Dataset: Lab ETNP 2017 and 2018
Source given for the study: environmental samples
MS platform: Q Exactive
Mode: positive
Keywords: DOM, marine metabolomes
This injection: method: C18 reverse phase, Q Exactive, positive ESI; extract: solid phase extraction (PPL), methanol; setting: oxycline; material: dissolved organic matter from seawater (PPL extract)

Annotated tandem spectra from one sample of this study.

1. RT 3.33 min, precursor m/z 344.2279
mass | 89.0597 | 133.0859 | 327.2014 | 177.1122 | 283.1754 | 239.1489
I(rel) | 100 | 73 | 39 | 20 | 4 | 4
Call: Best structure, with high confidence: heptaethylene glycol, OCCOCCOCCOCCOCCOCCOCCO (C14H30O8, [M+NH4]+). Likely class: Organooxygen compounds. Confidence 0.96.
Possible structures for C14H30O8 [M+NH4]+ (probability): 0.96 heptaethylene glycol, OCCOCCOCCOCCOCCOCCOCCO | 0.04 other
Peak assignments: 89.0597 = C4H9O2+ | 133.0859 = C6H13O3+ | 177.1122 = C8H17O4+ (loss of C6H17NO4) | 283.1754 = C12H27O7+ (loss of C2H7NO) | 327.2014 = C14H31O8+ (loss of NH3)

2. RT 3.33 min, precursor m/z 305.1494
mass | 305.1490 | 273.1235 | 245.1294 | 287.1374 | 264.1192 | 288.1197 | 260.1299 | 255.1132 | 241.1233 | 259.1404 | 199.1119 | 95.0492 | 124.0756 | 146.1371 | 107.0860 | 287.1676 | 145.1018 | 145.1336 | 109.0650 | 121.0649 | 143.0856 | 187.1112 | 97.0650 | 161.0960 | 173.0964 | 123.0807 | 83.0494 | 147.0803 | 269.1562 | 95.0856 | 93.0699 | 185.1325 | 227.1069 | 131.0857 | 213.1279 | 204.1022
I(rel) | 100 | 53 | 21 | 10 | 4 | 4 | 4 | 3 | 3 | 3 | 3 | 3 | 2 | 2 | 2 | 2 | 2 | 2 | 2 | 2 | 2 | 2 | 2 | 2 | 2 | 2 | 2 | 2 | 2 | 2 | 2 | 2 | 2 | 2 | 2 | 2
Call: Ion C16H21N2O4+, likely [M+H]+ of C16H20N2O4; structure open. Confidence 0.86.
Possible structures for C16H20N2O4 [M+H]+ (probability): 0.39 Tomaymycin, CC=C1CC2C(OC)Nc3cc(O)c(OC)cc3C(=O)N2C1 | 0.61 other
Peak assignments: 95.0492 = C6H7O+ | 107.0860 = C8H11+ (loss of C8H10N2O4) | 124.0756 = C7H10NO+ (loss of C9H11NO3) | 199.1119 = C14H15O+ (loss of C2H6N2O3) | 245.1294 = C14H17N2O2+ (loss of C2H4O2) | 255.1132 = C15H15N2O2+ (loss of CH6O2) | 273.1235 = C15H17N2O3+ (loss of CH4O) | 305.1490 = C16H21N2O4+ (precursor)

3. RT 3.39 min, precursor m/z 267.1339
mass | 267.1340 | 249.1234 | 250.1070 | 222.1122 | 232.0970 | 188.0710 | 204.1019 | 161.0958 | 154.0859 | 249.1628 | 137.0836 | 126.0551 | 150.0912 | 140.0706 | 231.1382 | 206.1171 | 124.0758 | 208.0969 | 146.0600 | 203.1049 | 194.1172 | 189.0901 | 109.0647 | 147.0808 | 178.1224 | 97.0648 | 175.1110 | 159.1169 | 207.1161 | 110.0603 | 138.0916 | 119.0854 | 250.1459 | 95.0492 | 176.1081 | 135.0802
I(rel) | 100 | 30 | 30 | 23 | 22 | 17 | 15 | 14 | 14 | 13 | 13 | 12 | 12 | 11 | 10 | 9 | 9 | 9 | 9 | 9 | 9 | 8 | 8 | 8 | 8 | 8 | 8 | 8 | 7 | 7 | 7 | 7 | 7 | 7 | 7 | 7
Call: Composition C13H19N2O4+; not identified further. Confidence 0.99.
Peak assignments: 95.0492 = C6H7O+ (loss of C7H12N2O3) | 97.0648 = C6H9O+ (loss of C7H10N2O3) | 109.0647 = C7H9O+ (loss of C6H10N2O3) | 110.0603 = C6H8NO+ (loss of C7H11NO3) | 119.0854 = C9H11+ (loss of C4H8N2O4) | 124.0758 = C7H10NO+ (loss of C6H9NO3) | 126.0551 = C6H8NO2+ (loss of C7H11NO2) | 135.0802 = C9H11O+ (loss of C4H8N2O3) | 137.0836 = C8H11NO+• | 138.0916 = C8H12NO+ (loss of C5H7NO3) | 140.0706 = C7H10NO2+ (loss of C6H9NO2) | 146.0600 = C9H8NO+ (loss of C4H11NO3) | 147.0808 = C10H11O+ (loss of C3H8N2O3) | 150.0912 = C9H12NO+ (loss of C4H7NO3) | 154.0859 = C8H12NO2+ (loss of C5H7NO2) | 159.1169 = C12H15+ (loss of CH4N2O4) | 161.0958 = C11H13O+ (loss of C2H6N2O3) | 175.1110 = C12H15O+ (loss of CH4N2O3) | 178.1224 = C11H16NO+ (loss of C2H3NO3) | 188.0710 = C11H10NO2+ (loss of C2H9NO2) | 189.0901 = C12H13O2+ (loss of CH6N2O2) | 194.1172 = C11H16NO2+ (loss of C2H3NO2) | 204.1019 = C12H14NO2+ (loss of CH5NO2) | 206.1171 = C12H16NO2+ (loss of CH3NO2) | 208.0969 = C11H14NO3+ (loss of C2H5NO) | 222.1122 = C12H16NO3+ (loss of CH3NO) | 232.0970 = C13H14NO3+ (loss of H2O + NH3) | 249.1234 = C13H17N2O3+ (loss of H2O) | 250.1070 = C13H16NO4+ (loss of NH3) | 267.1340 = C13H19N2O4+ (precursor)

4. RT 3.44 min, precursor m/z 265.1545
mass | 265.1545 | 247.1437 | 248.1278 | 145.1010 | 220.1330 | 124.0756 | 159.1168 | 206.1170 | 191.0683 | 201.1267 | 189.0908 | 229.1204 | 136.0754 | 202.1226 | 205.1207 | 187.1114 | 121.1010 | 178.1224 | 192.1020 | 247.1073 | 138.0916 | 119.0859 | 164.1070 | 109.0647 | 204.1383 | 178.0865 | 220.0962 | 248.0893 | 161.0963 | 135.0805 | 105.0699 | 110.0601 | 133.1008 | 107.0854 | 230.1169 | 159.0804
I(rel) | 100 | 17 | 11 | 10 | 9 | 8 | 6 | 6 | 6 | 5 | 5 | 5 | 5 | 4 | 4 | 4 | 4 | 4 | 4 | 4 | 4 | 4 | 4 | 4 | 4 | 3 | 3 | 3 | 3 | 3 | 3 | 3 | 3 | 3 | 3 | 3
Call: Composition C14H21N2O3+; not identified further. Confidence 0.95.
Peak assignments: 105.0699 = C8H9+ (loss of C6H12N2O3) | 107.0854 = C8H11+ (loss of C6H10N2O3) | 109.0647 = C7H9O+ (loss of C7H12N2O2) | 110.0601 = C6H8NO+ (loss of C8H13NO2) | 119.0859 = C9H11+ (loss of C5H10N2O3) | 121.1010 = C9H13+ (loss of C5H8N2O3) | 124.0756 = C7H10NO+ (loss of C7H11NO2) | 133.1008 = C10H13+ (loss of C4H8N2O3) | 135.0805 = C9H11O+ (loss of C5H10N2O2) | 136.0754 = C8H10NO+ (loss of C6H11NO2) | 138.0916 = C8H12NO+ (loss of C6H9NO2) | 145.1010 = C11H13+ (loss of C3H8N2O3) | 159.0804 = C11H11O+ (loss of C3H10N2O2) | 159.1168 = C12H15+ (loss of C2H6N2O3) | 161.0963 = C11H13O+ (loss of C3H8N2O2) | 164.1070 = C10H14NO+ (loss of C4H7NO2) | 178.0865 = C10H12NO2+ (loss of C4H9NO) | 178.1224 = C11H16NO+ (loss of C3H5NO2) | 187.1114 = C13H15O+ (loss of CH6N2O2) | 189.0908 = C12H13O2+ (loss of C2H8N2O) | 192.1020 = C11H14NO2+ (loss of C3H7NO) | 202.1226 = C13H16NO+ (loss of CH5NO2) | 204.1383 = C13H18NO+ (loss of CH3NO2) | 206.1170 = C12H16NO2+ (loss of C2H5NO) | 220.0962 = C12H14NO3+ (loss of C2H7N) | 220.1330 = C13H18NO2+ (loss of CH3NO) | 230.1169 = C14H16NO2+ (loss of H2O + NH3) | 247.1437 = C14H19N2O2+ (loss of H2O) | 248.1278 = C14H18NO3+ (loss of NH3) | 265.1545 = C14H21N2O3+ (precursor)

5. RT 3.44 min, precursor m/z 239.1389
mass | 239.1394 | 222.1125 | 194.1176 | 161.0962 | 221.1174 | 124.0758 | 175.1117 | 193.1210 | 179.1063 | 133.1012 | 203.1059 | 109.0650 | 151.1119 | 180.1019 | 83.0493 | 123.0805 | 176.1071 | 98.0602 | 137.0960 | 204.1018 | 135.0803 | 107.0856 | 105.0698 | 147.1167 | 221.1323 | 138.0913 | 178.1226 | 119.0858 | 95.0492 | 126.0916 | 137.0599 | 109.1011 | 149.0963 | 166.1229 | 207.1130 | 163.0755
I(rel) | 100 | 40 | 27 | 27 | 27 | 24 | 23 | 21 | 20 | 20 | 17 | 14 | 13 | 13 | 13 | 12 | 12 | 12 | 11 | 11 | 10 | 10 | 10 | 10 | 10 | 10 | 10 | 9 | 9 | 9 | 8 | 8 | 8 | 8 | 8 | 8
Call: Composition C12H19N2O3+; not identified further. Confidence 0.93.
Peak assignments: 83.0493 = C5H7O+ (loss of C7H12N2O2) | 95.0492 = C6H7O+ (loss of C6H12N2O2) | 98.0602 = C5H8NO+ (loss of C7H11NO2) | 105.0698 = C8H9+ (loss of C4H10N2O3) | 107.0856 = C8H11+ (loss of C4H8N2O3) | 109.0650 = C7H9O+ (loss of C5H10N2O2) | 109.1011 = C8H13+ (loss of C4H6N2O3) | 119.0858 = C9H11+ (loss of C3H8N2O3) | 123.0805 = C8H11O+ (loss of C4H8N2O2) | 124.0758 = C7H10NO+ (loss of C5H9NO2) | 126.0916 = C7H12NO+ (loss of C5H7NO2) | 133.1012 = C10H13+ (loss of C2H6N2O3) | 135.0803 = C9H11O+ (loss of C3H8N2O2) | 137.0599 = C8H9O2+ (loss of C4H10N2O) | 137.0960 = C9H13O+ (loss of C3H6N2O2) | 138.0913 = C8H12NO+ (loss of C4H7NO2) | 147.1167 = C11H15+ (loss of CH4N2O3) | 149.0963 = C10H13O+ (loss of C2H6N2O2) | 151.1119 = C10H15O+ (loss of C2H4N2O2) | 161.0962 = C11H13O+ (loss of CH6N2O2) | 163.0755 = C10H11O2+ (loss of C2H8N2O) | 166.1229 = C10H16NO+ (loss of C2H3NO2) | 176.1071 = C11H14NO+ (loss of CH5NO2) | 178.1226 = C11H16NO+ (loss of CH3NO2) | 179.1063 = C11H15O2+ (loss of CH4N2O) | 180.1019 = C10H14NO2+ (loss of C2H5NO) | 194.1176 = C11H16NO2+ (loss of CH3NO) | 204.1018 = C12H14NO2+ (loss of H2O + NH3) | 207.1130 = C11H15N2O2+ (loss of CH4O) | 222.1125 = C12H16NO3+ (loss of NH3) | 239.1394 = C12H19N2O3+ (precursor)

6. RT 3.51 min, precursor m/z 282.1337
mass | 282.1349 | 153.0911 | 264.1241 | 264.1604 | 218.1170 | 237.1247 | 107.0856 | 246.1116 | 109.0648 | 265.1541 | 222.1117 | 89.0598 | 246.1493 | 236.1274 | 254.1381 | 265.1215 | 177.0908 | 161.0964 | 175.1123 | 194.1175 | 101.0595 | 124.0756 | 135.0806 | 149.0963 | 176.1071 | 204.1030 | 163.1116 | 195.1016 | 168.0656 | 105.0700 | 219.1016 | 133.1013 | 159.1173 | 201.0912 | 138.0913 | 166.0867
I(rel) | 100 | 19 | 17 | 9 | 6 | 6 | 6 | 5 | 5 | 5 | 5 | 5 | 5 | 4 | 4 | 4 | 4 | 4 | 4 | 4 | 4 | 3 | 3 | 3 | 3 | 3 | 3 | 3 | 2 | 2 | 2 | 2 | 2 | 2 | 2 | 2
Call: Composition C14H20NO5+; not identified further. Confidence 1.00.
Peak assignments: 89.0598 = C4H9O2+ (loss of C10H11NO3) | 101.0595 = C5H9O2+ (loss of C9H11NO3) | 105.0700 = C8H9+ (loss of C6H11NO5) | 107.0856 = C8H11+ (loss of C6H9NO5) | 109.0648 = C7H9O+ (loss of C7H11NO4) | 124.0756 = C7H10NO+ (loss of C7H10O4) | 133.1013 = C10H13+ (loss of C4H7NO5) | 135.0806 = C9H11O+ (loss of C5H9NO4) | 138.0913 = C8H12NO+ (loss of C6H8O4) | 149.0963 = C10H13O+ (loss of C4H7NO4) | 153.0911 = C9H13O2+ (loss of C5H7NO3) | 159.1173 = C12H15+ (loss of C2H5NO5) | 161.0964 = C11H13O+ (loss of C3H7NO4) | 163.1116 = C11H15O+ (loss of C3H5NO4) | 166.0867 = C9H12NO2+ (loss of C5H8O3) | 168.0656 = C8H10NO3+ (loss of C6H10O2) | 175.1123 = C12H15O+ (loss of C2H5NO4) | 176.1071 = C11H14NO+ (loss of C3H6O4) | 177.0908 = C11H13O2+ (loss of C3H7NO3) | 194.1175 = C11H16NO2+ (loss of C3H4O3) | 195.1016 = C11H15O3+ (loss of C3H5NO2) | 201.0912 = C13H13O2+ (loss of CH7NO3) | 218.1170 = C13H16NO2+ (loss of CH2O2 + H2O) | 219.1016 = C13H15O3+ (loss of CH5NO2) | 222.1117 = C12H16NO3+ (loss of C2H4O2) | 236.1274 = C13H18NO3+ (loss of CH2O2) | 246.1116 = C14H16NO3+ (loss of 2 H2O) | 254.1381 = C13H20NO4+ (loss of CO) | 264.1241 = C14H18NO4+ (loss of H2O) | 282.1349 = C14H20NO5+ (precursor)

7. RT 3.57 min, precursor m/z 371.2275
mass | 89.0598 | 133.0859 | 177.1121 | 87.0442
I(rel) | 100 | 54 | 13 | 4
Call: Best structure, with high confidence: Octaethylene glycol, OCCOCCOCCOCCOCCOCCOCCOCCO (C16H34O9, [M+H]+). Likely class: Organooxygen compounds. Confidence 0.92.
Possible structures for C16H34O9 [M+H]+ (probability): 0.92 Octaethylene glycol, OCCOCCOCCOCCOCCOCCOCCOCCO | 0.08 other
Peak assignments: 87.0442 = C4H7O2+ | 89.0598 = C4H9O2+ | 133.0859 = C6H13O3+ | 177.1121 = C8H17O4+ (loss of C8H18O5)

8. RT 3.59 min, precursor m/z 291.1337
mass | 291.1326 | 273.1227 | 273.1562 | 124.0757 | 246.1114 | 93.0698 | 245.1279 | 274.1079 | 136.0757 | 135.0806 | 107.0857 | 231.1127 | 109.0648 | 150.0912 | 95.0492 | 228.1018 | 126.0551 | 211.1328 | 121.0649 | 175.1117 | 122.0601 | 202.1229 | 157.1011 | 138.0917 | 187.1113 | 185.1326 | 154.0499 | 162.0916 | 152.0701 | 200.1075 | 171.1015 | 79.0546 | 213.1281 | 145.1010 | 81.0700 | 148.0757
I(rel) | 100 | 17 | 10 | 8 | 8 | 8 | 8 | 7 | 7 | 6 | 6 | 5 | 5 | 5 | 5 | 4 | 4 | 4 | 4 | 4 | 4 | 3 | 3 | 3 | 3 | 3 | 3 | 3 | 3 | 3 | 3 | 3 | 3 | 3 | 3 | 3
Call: Composition C15H19N2O4+; not identified further. Confidence 0.98.
Peak assignments: 79.0546 = C6H7+ | 81.0700 = C6H9+ | 93.0698 = C7H9+ (loss of C8H10N2O4) | 95.0492 = C6H7O+ (loss of C9H12N2O3) | 107.0857 = C8H11+ (loss of C7H8N2O4) | 109.0648 = C7H9O+ (loss of C8H10N2O3) | 121.0649 = C8H9O+ (loss of C7H10N2O3) | 122.0601 = C7H8NO+ (loss of C8H11NO3) | 124.0757 = C7H10NO+ (loss of C8H9NO3) | 126.0551 = C6H8NO2+ (loss of C9H11NO2) | 135.0806 = C9H11O+ (loss of C6H8N2O3) | 136.0757 = C8H10NO+ (loss of C7H9NO3) | 138.0917 = C8H12NO+ (loss of C7H7NO3) | 145.1010 = C11H13+ (loss of C4H6N2O4) | 148.0757 = C9H10NO+ (loss of C6H9NO3) | 150.0912 = C9H12NO+ (loss of C6H7NO3) | 152.0701 = C8H10NO2+ (loss of C7H9NO2) | 154.0499 = C7H8NO3+ (loss of C8H11NO) | 157.1011 = C12H13+ (loss of C3H6N2O4) | 162.0916 = C10H12NO+ (loss of C5H7NO3) | 171.1015 = C9H15O3+ (loss of C6H4N2O) | 175.1117 = C12H15O+ (loss of C3H4N2O3) | 185.1326 = C14H17+ (loss of CH2N2O4) | 187.1113 = C13H15O+ (loss of C2H4N2O3) | 200.1075 = C13H14NO+ (loss of C2H5NO3) | 202.1229 = C13H16NO+ (loss of C2H3NO3) | 228.1018 = C14H14NO2+ (loss of CH5NO2) | 231.1127 = C13H15N2O2+ (loss of C2H4O2) | 245.1279 = C14H17N2O2+ (loss of CH2O2) | 273.1227 = C15H17N2O3+ (loss of H2O) | 274.1079 = C15H16NO4+ (loss of NH3) | 291.1326 = C15H19N2O4+ (precursor)

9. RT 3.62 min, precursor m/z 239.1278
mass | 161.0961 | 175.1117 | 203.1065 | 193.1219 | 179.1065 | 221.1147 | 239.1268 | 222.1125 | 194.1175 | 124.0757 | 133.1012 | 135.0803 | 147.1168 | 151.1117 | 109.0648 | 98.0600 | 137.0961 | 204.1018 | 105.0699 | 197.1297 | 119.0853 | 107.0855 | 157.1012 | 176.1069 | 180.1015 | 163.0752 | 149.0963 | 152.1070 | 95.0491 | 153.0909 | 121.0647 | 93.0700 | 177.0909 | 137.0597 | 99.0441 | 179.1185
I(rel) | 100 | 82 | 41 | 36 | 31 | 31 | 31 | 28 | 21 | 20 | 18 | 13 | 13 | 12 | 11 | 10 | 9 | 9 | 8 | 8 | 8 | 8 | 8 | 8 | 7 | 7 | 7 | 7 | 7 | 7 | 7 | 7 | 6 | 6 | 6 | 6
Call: Composition C13H19O4+; not identified further. Confidence 1.00.
Peak assignments: 93.0700 = C7H9+ (loss of C6H10O4) | 95.0491 = C6H7O+ (loss of C7H12O3) | 99.0441 = C5H7O2+ (loss of C8H12O2) | 105.0699 = C8H9+ (loss of C5H10O4) | 107.0855 = C8H11+ (loss of C5H8O4) | 109.0648 = C7H9O+ (loss of C6H10O3) | 119.0853 = C9H11+ (loss of C4H8O4) | 121.0647 = C8H9O+ (loss of C5H10O3) | 133.1012 = C10H13+ (loss of C3H6O4) | 135.0803 = C9H11O+ (loss of C4H8O3) | 137.0597 = C8H9O2+ (loss of C5H10O2) | 137.0961 = C9H13O+ (loss of C4H6O3) | 147.1168 = C11H15+ (loss of C2H4O4) | 149.0963 = C10H13O+ (loss of C3H6O3) | 151.1117 = C10H15O+ (loss of C3H4O3) | 153.0909 = C9H13O2+ (loss of C4H6O2) | 157.1012 = C12H13+ (loss of CH6O4) | 161.0961 = C11H13O+ (loss of C2H6O3) | 163.0752 = C10H11O2+ (loss of C3H8O2) | 175.1117 = C12H15O+ (loss of CH2O2 + H2O) | 177.0909 = C11H13O2+ (loss of C2H6O2) | 179.1065 = C11H15O2+ (loss of C2H4O2) | 193.1219 = C12H17O2+ (loss of CH2O2) | 203.1065 = C13H15O2+ (loss of 2 H2O) | 239.1268 = C13H19O4+ (precursor)

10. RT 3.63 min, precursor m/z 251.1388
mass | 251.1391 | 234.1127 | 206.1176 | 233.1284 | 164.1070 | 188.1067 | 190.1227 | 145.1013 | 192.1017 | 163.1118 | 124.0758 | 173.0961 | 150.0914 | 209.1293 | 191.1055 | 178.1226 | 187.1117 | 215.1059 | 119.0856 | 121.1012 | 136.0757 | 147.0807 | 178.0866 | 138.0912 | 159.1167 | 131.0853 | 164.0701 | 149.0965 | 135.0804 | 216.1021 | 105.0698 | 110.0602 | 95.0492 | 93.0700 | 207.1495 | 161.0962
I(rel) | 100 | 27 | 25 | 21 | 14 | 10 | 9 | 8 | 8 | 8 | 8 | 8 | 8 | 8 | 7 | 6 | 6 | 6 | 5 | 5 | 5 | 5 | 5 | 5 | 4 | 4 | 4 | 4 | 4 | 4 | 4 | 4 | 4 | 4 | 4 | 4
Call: Ion C13H19N2O3+, likely [M+H]+ of C13H18N2O3; structure open. Confidence 0.72.
Peak assignments: 93.0700 = C7H9+ (loss of C6H10N2O3) | 95.0492 = C6H7O+ (loss of C7H12N2O2) | 105.0698 = C8H9+ (loss of C5H10N2O3) | 110.0602 = C6H8NO+ (loss of C7H11NO2) | 119.0856 = C9H11+ (loss of C4H8N2O3) | 121.1012 = C9H13+ (loss of C4H6N2O3) | 124.0758 = C7H10NO+ (loss of C6H9NO2) | 131.0853 = C10H11+ (loss of C3H8N2O3) | 135.0804 = C9H11O+ (loss of C4H8N2O2) | 136.0757 = C8H10NO+ (loss of C5H9NO2) | 138.0912 = C8H12NO+ (loss of C5H7NO2) | 145.1013 = C11H13+ (loss of C2H6N2O3) | 147.0807 = C10H11O+ (loss of C3H8N2O2) | 149.0965 = C10H13O+ (loss of C3H6N2O2) | 150.0914 = C9H12NO+ (loss of C4H7NO2) | 159.1167 = C12H15+ (loss of CH4N2O3) | 161.0962 = C11H13O+ (loss of C2H6N2O2) | 163.1118 = C11H15O+ (loss of C2H4N2O2) | 164.0701 = C9H10NO2+ (loss of C4H9NO) | 164.1070 = C10H14NO+ (loss of C3H5NO2) | 173.0961 = C12H13O+ (loss of CH6N2O2) | 178.0866 = C10H12NO2+ (loss of C3H7NO) | 178.1226 = C11H16NO+ (loss of C2H3NO2) | 188.1067 = C12H14NO+ (loss of CH5NO2) | 190.1227 = C12H16NO+ (loss of CH3NO2) | 192.1017 = C11H14NO2+ (loss of C2H5NO) | 206.1176 = C12H16NO2+ (loss of CH3NO) | 207.1495 = C12H19N2O+ (loss of CO2) | 209.1293 = C11H17N2O2+ (loss of C2H2O) | 216.1021 = C13H14NO2+ (loss of H2O + NH3) | 233.1284 = C13H17N2O2+ (loss of H2O) | 234.1127 = C13H16NO3+ (loss of NH3) | 251.1391 = C13H19N2O3+ (precursor)

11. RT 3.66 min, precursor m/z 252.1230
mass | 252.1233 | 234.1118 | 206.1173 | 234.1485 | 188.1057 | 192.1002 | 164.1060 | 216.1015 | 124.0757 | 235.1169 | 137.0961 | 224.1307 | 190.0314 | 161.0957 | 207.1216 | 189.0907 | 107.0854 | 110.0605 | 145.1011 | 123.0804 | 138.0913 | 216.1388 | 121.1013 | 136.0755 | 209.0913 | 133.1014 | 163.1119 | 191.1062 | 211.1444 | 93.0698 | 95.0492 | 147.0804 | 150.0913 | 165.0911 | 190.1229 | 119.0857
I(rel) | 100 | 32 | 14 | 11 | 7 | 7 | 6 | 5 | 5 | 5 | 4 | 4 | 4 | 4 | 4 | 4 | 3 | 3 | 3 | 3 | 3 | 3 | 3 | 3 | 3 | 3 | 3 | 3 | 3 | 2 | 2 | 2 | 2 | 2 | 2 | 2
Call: Composition C13H18NO4+; not identified further. Confidence 0.99.
Peak assignments: 93.0698 = C7H9+ (loss of C6H9NO4) | 95.0492 = C6H7O+ (loss of C7H11NO3) | 107.0854 = C8H11+ (loss of C5H7NO4) | 110.0605 = C6H8NO+ (loss of C7H10O3) | 119.0857 = C9H11+ (loss of C4H7NO4) | 121.1013 = C9H13+ (loss of C4H5NO4) | 123.0804 = C8H11O+ (loss of C5H7NO3) | 124.0757 = C7H10NO+ (loss of C6H8O3) | 133.1014 = C10H13+ (loss of C3H5NO4) | 136.0755 = C8H10NO+ (loss of C5H8O3) | 137.0961 = C9H13O+ (loss of C4H5NO3) | 138.0913 = C8H12NO+ (loss of C5H6O3) | 145.1011 = C11H13+ (loss of C2H5NO4) | 147.0804 = C10H11O+ (loss of C3H7NO3) | 150.0913 = C9H12NO+ (loss of C4H6O3) | 161.0957 = C11H13O+ (loss of C2H5NO3) | 163.1119 = C11H15O+ (loss of C2H3NO3) | 165.0911 = C10H13O2+ (loss of C3H5NO2) | 189.0907 = C12H13O2+ (loss of CH5NO2) | 190.1229 = C12H16NO+ (loss of CH2O3) | 191.1062 = C12H15O2+ (loss of CH3NO2) | 206.1173 = C12H16NO2+ (loss of CH2O2) | 216.1015 = C13H14NO2+ (loss of 2 H2O) | 234.1118 = C13H16NO3+ (loss of H2O) | 252.1233 = C13H18NO4+ (precursor)

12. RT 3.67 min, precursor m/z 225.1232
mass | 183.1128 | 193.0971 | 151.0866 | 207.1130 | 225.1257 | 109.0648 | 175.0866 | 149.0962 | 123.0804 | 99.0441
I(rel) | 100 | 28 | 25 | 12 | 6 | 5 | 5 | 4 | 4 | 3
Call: Ion C11H17N2O3+, likely [M+H]+ of C11H16N2O3; structure open. Confidence 0.87.
Peak assignments: 109.0648 = C7H9O+ (loss of C4H8N2O2) | 151.0866 = C8H11N2O+ (loss of C3H6O2) | 175.0866 = C10H11N2O+ (loss of CH6O2) | 183.1128 = C9H15N2O2+ (loss of C2H2O) | 193.0971 = C10H13N2O2+ (loss of CH4O) | 207.1130 = C11H15N2O2+ (loss of H2O) | 225.1257 = C11H17N2O3+ (precursor)

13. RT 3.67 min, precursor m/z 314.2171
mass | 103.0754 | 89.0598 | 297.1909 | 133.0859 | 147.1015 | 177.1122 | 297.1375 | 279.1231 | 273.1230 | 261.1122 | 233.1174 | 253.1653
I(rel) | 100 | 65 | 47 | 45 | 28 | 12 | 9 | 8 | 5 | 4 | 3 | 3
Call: Ion C13H32NO7+, likely [M+NH4]+ of C13H28O7; structure open. Confidence 0.98.
Possible structures for C13H28O7 [M+NH4]+ (probability): 0.46 hexaethylene glycol monomethyl ether, COCCOCCOCCOCCOCCOCCO | 0.54 other
Peak assignments: 89.0598 = C4H9O2+ | 103.0754 = C5H11O2+ | 133.0859 = C6H13O3+ (loss of C7H19NO4) | 147.1015 = C7H15O3+ (loss of C6H17NO4) | 297.1909 = C13H29O7+ (loss of NH3)

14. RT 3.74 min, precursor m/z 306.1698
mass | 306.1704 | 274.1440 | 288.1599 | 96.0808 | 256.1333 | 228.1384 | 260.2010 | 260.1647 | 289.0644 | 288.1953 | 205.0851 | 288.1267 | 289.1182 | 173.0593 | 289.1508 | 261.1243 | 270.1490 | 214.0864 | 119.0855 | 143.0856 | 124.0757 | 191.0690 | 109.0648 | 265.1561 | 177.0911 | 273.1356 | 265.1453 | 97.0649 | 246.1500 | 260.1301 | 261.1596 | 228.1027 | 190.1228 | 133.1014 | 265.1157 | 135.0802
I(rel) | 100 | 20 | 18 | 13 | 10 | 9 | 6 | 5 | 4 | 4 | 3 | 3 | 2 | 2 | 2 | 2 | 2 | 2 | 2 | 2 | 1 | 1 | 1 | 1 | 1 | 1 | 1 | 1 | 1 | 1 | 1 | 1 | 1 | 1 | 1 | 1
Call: Ion C17H24NO4+, likely [M+H]+ of C17H23NO4; structure open. Confidence 0.86.
Peak assignments: 96.0808 = C6H10N+ | 97.0649 = C6H9O+ | 109.0648 = C7H9O+ (loss of C10H15NO3) | 119.0855 = C9H11+ (loss of C8H13NO4) | 124.0757 = C7H10NO+ (loss of C10H14O3) | 133.1014 = C10H13+ (loss of C7H11NO4) | 135.0802 = C9H11O+ (loss of C8H13NO3) | 143.0856 = C11H11+ (loss of C6H13NO4) | 173.0593 = C11H9O2+ (loss of C6H15NO2) | 177.0911 = C11H13O2+ (loss of C6H11NO2) | 190.1228 = C12H16NO+ (loss of C5H8O3) | 205.0851 = C12H13O3+ (loss of C5H11NO) | 228.1027 = C14H14NO2+ (loss of C3H10O2) | 228.1384 = C15H18NO+ (loss of C2H6O3) | 256.1333 = C16H18NO2+ (loss of CH6O2) | 260.1647 = C16H22NO2+ (loss of CH2O2) | 270.1490 = C17H20NO2+ (loss of 2 H2O) | 274.1440 = C16H20NO3+ (loss of CH4O) | 288.1599 = C17H22NO3+ (loss of H2O) | 306.1704 = C17H24NO4+ (precursor)

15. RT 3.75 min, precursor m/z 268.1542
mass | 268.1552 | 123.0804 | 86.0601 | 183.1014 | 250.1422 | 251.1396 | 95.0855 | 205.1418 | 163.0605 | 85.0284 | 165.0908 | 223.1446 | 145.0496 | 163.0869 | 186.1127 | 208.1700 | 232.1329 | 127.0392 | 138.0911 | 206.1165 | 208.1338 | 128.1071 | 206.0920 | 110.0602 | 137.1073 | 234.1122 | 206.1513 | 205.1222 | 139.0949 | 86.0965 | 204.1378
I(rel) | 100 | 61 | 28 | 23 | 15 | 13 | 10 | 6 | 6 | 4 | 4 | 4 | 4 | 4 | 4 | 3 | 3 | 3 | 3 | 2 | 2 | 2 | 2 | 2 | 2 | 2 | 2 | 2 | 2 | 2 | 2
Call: Composition C14H22NO4+; not identified further. Confidence 0.99.
Peak assignments: 85.0284 = C4H5O2+ (loss of C10H17NO2) | 86.0601 = C4H8NO+ (loss of C10H14O3) | 95.0855 = C7H11+ (loss of C7H11NO4) | 123.0804 = C8H11O+ (loss of C6H11NO3) | 127.0392 = C6H7O3+ (loss of C8H15NO) | 138.0911 = C8H12NO+ (loss of C6H10O3) | 145.0496 = C6H9O4+ (loss of C8H13N) | 165.0908 = C10H13O2+ (loss of C4H9NO2) | 183.1014 = C10H15O3+ (loss of C4H7NO) | 186.1127 = C9H16NO3+ (loss of C5H6O) | 208.1338 = C12H18NO2+ (loss of C2H4O2) | 232.1329 = C14H18NO2+ (loss of 2 H2O) | 268.1552 = C14H22NO4+ (precursor)

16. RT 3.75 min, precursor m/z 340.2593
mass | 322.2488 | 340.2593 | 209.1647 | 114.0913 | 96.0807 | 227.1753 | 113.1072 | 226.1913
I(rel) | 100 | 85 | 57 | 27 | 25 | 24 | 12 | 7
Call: Composition C18H34N3O3+; not identified further. Likely class: Lactams. Confidence 0.99.
Peak assignments: 96.0807 = C6H10N+ | 113.1072 = C6H13N2+ | 114.0913 = C6H12NO+ | 209.1647 = C12H21N2O+ (loss of C6H13NO2) | 226.1913 = C12H24N3O+ (loss of C6H10O2) | 227.1753 = C12H23N2O2+ (loss of C6H11NO) | 322.2488 = C18H32N3O2+ (loss of H2O) | 340.2593 = C18H34N3O3+ (precursor)

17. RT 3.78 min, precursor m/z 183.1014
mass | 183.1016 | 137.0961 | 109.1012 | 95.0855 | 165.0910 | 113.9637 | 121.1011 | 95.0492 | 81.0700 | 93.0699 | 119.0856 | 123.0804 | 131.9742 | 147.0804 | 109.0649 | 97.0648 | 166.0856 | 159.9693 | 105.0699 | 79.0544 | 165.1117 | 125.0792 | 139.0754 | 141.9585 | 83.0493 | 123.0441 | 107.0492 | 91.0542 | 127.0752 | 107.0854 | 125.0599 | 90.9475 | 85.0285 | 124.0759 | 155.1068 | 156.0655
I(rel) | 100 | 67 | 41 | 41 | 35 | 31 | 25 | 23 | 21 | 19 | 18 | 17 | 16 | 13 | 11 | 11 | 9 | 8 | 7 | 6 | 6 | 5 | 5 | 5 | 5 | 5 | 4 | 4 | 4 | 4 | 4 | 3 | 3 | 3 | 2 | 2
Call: Composition C10H15O3+; not identified further. Confidence 1.00. Co-elutes with 15, which gives this ion as a fragment: possibly formed in the source.
Peak assignments: 79.0544 = C6H7+ (loss of C4H8O3) | 81.0700 = C6H9+ (loss of C4H6O3) | 83.0493 = C5H7O+ (loss of C5H8O2) | 91.0542 = C7H7+ (loss of C3H8O3) | 93.0699 = C7H9+ (loss of C3H6O3) | 95.0492 = C6H7O+ (loss of C4H8O2) | 95.0855 = C7H11+ (loss of C3H4O3) | 97.0648 = C6H9O+ (loss of C4H6O2) | 105.0699 = C8H9+ (loss of C2H6O3) | 107.0492 = C7H7O+ (loss of C3H8O2) | 107.0854 = C8H11+ (loss of C2H4O3) | 109.0649 = C7H9O+ (loss of C3H6O2) | 109.1012 = C8H13+ (loss of C2H2O3) | 119.0856 = C9H11+ (loss of CH2O2 + H2O) | 121.1011 = C9H13+ (loss of CH2O3) | 123.0441 = C7H7O2+ (loss of C3H8O) | 123.0804 = C8H11O+ (loss of C2H4O2) | 125.0599 = C7H9O2+ (loss of C3H6O) | 127.0752 = C7H11O2+ (loss of C3H4O) | 137.0961 = C9H13O+ (loss of CH2O2) | 139.0754 = C8H11O2+ (loss of C2H4O) | 147.0804 = C10H11O+ (loss of 2 H2O) | 165.0910 = C10H13O2+ (loss of H2O) | 183.1016 = C10H15O3+ (precursor)

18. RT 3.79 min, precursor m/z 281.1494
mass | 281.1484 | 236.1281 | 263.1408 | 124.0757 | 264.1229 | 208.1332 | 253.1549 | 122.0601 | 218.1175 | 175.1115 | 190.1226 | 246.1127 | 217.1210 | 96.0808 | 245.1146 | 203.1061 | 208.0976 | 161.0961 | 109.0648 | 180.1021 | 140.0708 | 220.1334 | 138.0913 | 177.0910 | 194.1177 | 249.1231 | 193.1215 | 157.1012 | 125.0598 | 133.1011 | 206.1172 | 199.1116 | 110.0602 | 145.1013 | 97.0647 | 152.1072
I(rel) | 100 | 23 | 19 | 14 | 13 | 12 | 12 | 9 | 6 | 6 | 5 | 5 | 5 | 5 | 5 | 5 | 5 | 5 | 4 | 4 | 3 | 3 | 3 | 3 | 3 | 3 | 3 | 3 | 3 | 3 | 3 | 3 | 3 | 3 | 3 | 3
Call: Composition C14H21N2O4+; not identified further. Confidence 0.91.
Peak assignments: 96.0808 = C6H10N+ (loss of C8H11NO4) | 97.0647 = C6H9O+ (loss of C8H12N2O3) | 109.0648 = C7H9O+ (loss of C7H12N2O3) | 110.0602 = C6H8NO+ (loss of C8H13NO3) | 122.0601 = C7H8NO+ (loss of C7H13NO3) | 124.0757 = C7H10NO+ (loss of C7H11NO3) | 125.0598 = C7H9O2+ (loss of C7H12N2O2) | 133.1011 = C10H13+ (loss of C4H8N2O4) | 138.0913 = C8H12NO+ (loss of C6H9NO3) | 140.0708 = C7H10NO2+ (loss of C7H11NO2) | 145.1013 = C11H13+ (loss of C3H8N2O4) | 152.1072 = C9H14NO+ (loss of C5H7NO3) | 157.1012 = C12H13+ (loss of C2H8N2O4) | 161.0961 = C11H13O+ (loss of C3H8N2O3) | 175.1115 = C12H15O+ (loss of C2H6N2O3) | 177.0910 = C11H13O2+ (loss of C3H8N2O2) | 180.1021 = C10H14NO2+ (loss of C4H7NO2) | 190.1226 = C12H16NO+ (loss of C2H5NO3) | 193.1215 = C12H17O2+ (loss of C2H4N2O2) | 194.1177 = C11H16NO2+ (loss of C3H5NO2) | 203.1061 = C13H15O2+ (loss of CH6N2O2) | 206.1172 = C12H16NO2+ (loss of C2H5NO2) | 208.0976 = C11H14NO3+ (loss of C3H7NO) | 208.1332 = C12H18NO2+ (loss of C2H3NO2) | 218.1175 = C13H16NO2+ (loss of CH5NO2) | 220.1334 = C13H18NO2+ (loss of CH3NO2) | 236.1281 = C13H18NO3+ (loss of CH3NO) | 246.1127 = C14H16NO3+ (loss of H2O + NH3) | 249.1231 = C13H17N2O3+ (loss of CH4O) | 253.1549 = C13H21N2O3+ (loss of CO) | 264.1229 = C14H18NO4+ (loss of NH3) | 281.1484 = C14H21N2O4+ (precursor)
